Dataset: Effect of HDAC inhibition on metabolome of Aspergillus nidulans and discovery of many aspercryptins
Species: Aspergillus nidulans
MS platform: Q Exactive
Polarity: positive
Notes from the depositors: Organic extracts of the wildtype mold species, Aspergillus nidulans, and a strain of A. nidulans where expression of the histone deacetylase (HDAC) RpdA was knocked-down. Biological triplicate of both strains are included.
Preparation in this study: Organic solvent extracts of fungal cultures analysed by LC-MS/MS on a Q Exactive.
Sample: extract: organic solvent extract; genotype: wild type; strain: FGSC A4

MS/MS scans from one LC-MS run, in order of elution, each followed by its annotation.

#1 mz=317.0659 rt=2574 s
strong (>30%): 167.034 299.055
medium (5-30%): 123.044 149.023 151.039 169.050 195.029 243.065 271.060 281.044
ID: Composition C16H13O7+; not identified further. Confidence 0.99.
Peak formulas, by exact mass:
  123.044: C7H7O2+ (loss of C9H6O5)
  149.023: C8H5O3+ (loss of C8H8O4)
  151.039: C8H7O3+ (loss of C8H6O4)
  167.034: C8H7O4+ (loss of C8H6O3)
  169.050: C8H9O4+ (loss of C8H4O3)
  195.029: C9H7O5+ (loss of C7H6O2)
  243.065: C14H11O4+ (loss of C2H2O3)
  271.060: C15H11O5+ (loss of CH2O2)
  281.044: C16H9O5+ (loss of 2 H2O)
  299.055: C16H11O6+ (loss of H2O)

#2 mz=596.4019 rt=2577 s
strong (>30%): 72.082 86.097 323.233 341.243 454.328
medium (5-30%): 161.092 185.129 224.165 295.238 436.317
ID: Likely formula C30H53N5O7 ([M+H]+, ion C30H54N5O7+). Class: Peptidomimetics. Confidence 1.00.
Peak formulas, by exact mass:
  72.082: C4H10N+
  86.097: C5H12N+
  161.092: C6H13N2O3+
  185.129: C9H17N2O2+
  224.165: C13H22NO2+
  295.238: C17H31N2O2+
  323.233: C18H31N2O3+
  341.243: C18H33N2O4+
  436.317: C24H42N3O4+ (loss of C6H12N2O3)
  454.328: C24H44N3O5+ (loss of C6H10N2O2)

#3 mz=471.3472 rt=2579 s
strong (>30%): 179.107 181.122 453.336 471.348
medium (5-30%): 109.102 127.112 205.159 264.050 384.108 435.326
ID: Composition C30H47O4+; not identified further. Confidence 1.00.
Peak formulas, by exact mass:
  109.102: C8H13+
  127.112: C8H15O+
  179.107: C11H15O2+
  181.122: C11H17O2+
  205.159: C14H21O+
  435.326: C30H43O2+ (loss of 2 H2O)
  453.336: C30H45O3+ (loss of H2O)
  471.348: C30H47O4+ (precursor)

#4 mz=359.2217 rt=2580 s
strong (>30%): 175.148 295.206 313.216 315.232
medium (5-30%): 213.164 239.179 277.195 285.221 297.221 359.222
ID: Composition C22H31O4+; not identified further. Confidence 1.00.
Peak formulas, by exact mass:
  175.148: C13H19+ (loss of C9H12O4)
  213.164: C16H21+ (loss of C6H10O4)
  239.179: C18H23+ (loss of C4H8O4)
  277.195: C21H25+ (loss of CH6O4)
  285.221: C20H29O+ (loss of C2H2O3)
  295.206: C21H27O+ (loss of CH2O2 + H2O)
  297.221: C21H29O+ (loss of CH2O3)
  313.216: C21H29O2+ (loss of CH2O2)
  315.232: C21H31O2+ (loss of CO2)
  359.222: C22H31O4+ (precursor)

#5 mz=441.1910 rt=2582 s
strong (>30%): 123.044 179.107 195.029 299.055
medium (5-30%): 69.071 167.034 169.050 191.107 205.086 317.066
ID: Likely formula C25H28O7 ([M+H]+, ion C25H29O7+). Confidence 0.97.
Peak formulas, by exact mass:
  69.071: C5H9+
  123.044: C7H7O2+
  167.034: C8H7O4+
  169.050: C8H9O4+
  179.107: C11H15O2+
  191.107: C12H15O2+
  195.029: C9H7O5+
  205.086: C12H13O3+
  299.055: C16H11O6+ (loss of C9H18O)
  317.066: C16H13O7+ (loss of C9H16)
